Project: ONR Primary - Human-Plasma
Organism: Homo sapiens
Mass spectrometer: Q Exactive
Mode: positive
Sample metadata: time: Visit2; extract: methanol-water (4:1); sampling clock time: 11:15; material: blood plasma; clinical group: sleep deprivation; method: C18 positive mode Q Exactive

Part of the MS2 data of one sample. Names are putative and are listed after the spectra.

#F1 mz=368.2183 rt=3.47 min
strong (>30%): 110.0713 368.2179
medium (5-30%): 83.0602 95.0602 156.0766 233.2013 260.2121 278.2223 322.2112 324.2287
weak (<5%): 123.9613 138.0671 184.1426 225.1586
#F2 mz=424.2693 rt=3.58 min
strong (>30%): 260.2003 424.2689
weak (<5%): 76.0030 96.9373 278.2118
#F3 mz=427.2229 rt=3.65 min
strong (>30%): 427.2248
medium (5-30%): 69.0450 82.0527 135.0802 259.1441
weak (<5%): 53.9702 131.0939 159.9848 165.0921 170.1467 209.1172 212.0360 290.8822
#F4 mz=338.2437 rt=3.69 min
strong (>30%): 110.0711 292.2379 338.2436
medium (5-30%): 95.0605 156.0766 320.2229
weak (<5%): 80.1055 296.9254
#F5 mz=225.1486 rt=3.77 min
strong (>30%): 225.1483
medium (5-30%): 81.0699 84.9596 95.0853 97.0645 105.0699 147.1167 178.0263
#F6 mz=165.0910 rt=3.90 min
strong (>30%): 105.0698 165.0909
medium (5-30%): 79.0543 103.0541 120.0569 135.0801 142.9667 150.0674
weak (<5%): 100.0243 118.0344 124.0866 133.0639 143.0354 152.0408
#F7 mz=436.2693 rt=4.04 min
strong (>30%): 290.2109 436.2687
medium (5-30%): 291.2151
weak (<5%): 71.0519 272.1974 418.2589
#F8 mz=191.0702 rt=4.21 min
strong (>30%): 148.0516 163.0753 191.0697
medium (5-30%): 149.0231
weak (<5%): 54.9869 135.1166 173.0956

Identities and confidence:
F1 (368.2183): Likely formula C18H29N3O5 ([M+H]+, ion C18H30N3O5+). Class: Carboxylic acids and derivatives.
Candidates for C18H29N3O5 [M+H]+, with the chance of each: O=C(O)CCCCCCCCCCC(=O)NC(Cc1cnc[nH]1)C(=O)O (in silico) (0.18); not listed (0.82)
Peak assignments: m/z 83.0602 C4H7N2+; m/z 95.0602 C5H7N2+; m/z 110.0713 C5H8N3+; m/z 156.0766 C6H10N3O2+; m/z 225.1586 C12H21N2O2+; m/z 233.2013 C15H25N2+; m/z 260.2121 C16H26N3+; m/z 278.2223 C16H28N3O+ loss of C2H2O4; m/z 322.2112 C17H28N3O3+ loss of CH2O2; m/z 324.2287 C17H30N3O3+ loss of CO2; m/z 368.2179 C18H30N3O5+ (precursor)
F2 (424.2693): Composition C23H38NO6+; not identified further.
Peak assignments: m/z 76.0030 CH2NO3+; m/z 260.2003 C17H26NO+; m/z 278.2118 C17H28NO2+; m/z 424.2689 C23H38NO6+ (precursor)
F3 (427.2229): Likely formula C24H30N2O5 ([M+H]+, ion C24H31N2O5+).
Candidates for C24H30N2O5 [M+H]+, with the chance of each: CC(C)(c1ccc(OCC(O)CO)cc1)c1ccc(OCC(O)Cn2ccnc2)cc1 (in silico) (0.21); not listed (0.79)
Peak assignments: m/z 69.0450 C3H5N2+; m/z 135.0802 C9H11O+; m/z 209.1172 C12H17O3+; m/z 259.1441 C15H19N2O2+; m/z 427.2248 C24H31N2O5+ (precursor)
F4 (338.2437): Likely formula C18H31N3O3 ([M+H]+, ion C18H32N3O3+).
Candidates for C18H31N3O3 [M+H]+, with the chance of each: 2-(dodecanoylamino)-3-(1H-imidazol-5-yl)propanoic acid, CCCCCCCCCCCC(=O)NC(Cc1cnc[nH]1)C(=O)O (0.26); not listed (0.74)
Peak assignments: m/z 95.0605 C5H7N2+; m/z 110.0711 C5H8N3+; m/z 156.0766 C6H10N3O2+; m/z 292.2379 C17H30N3O+ loss of CH2O2; m/z 338.2436 C18H32N3O3+ (precursor)
F5 (225.1486): Composition C13H21O3+; not identified further.
Candidates for C13H20O3 [M+H]+, with the chance of each: COC1(C)C2=CC(=O)CCC2(C)CCC1O (0.11); CC(=O)OCC1OC12C1CCC(C1)C2(C)C (0.09); not listed (0.80)
Peak assignments: m/z 81.0699 C6H9+; m/z 95.0853 C7H11+; m/z 97.0645 C6H9O+; m/z 105.0699 C8H9+; m/z 147.1167 C11H15+ loss of C2H6O3; m/z 225.1483 C13H21O3+ (precursor)
F6 (165.0910): Composition C10H13O2+; not identified further. May be an in-source fragment.
Peak assignments: m/z 79.0543 C6H7+ loss of C4H6O2; m/z 103.0541 C8H7+ loss of C2H6O2; m/z 105.0698 C8H9+ loss of C2H4O2; m/z 120.0569 C8H8O+•; m/z 135.0801 C9H11O+ loss of CH2O; m/z 150.0674 C9H10O2+•; m/z 165.0909 C10H13O2+ (precursor)
F7 (436.2693): Composition C24H38NO6+; not identified further.
Peak assignments: m/z 290.2109 C18H28NO2+; m/z 418.2589 C24H36NO5+ loss of H2O; m/z 436.2687 C24H38NO6+ (precursor)
F8 (191.0702): Composition C11H11O3+; not identified further.
Peak assignments: m/z 148.0516 C9H8O2+•; m/z 149.0231 C8H5O3+ loss of C3H6; m/z 163.0753 C10H11O2+ loss of CO; m/z 191.0697 C11H11O3+ (precursor)
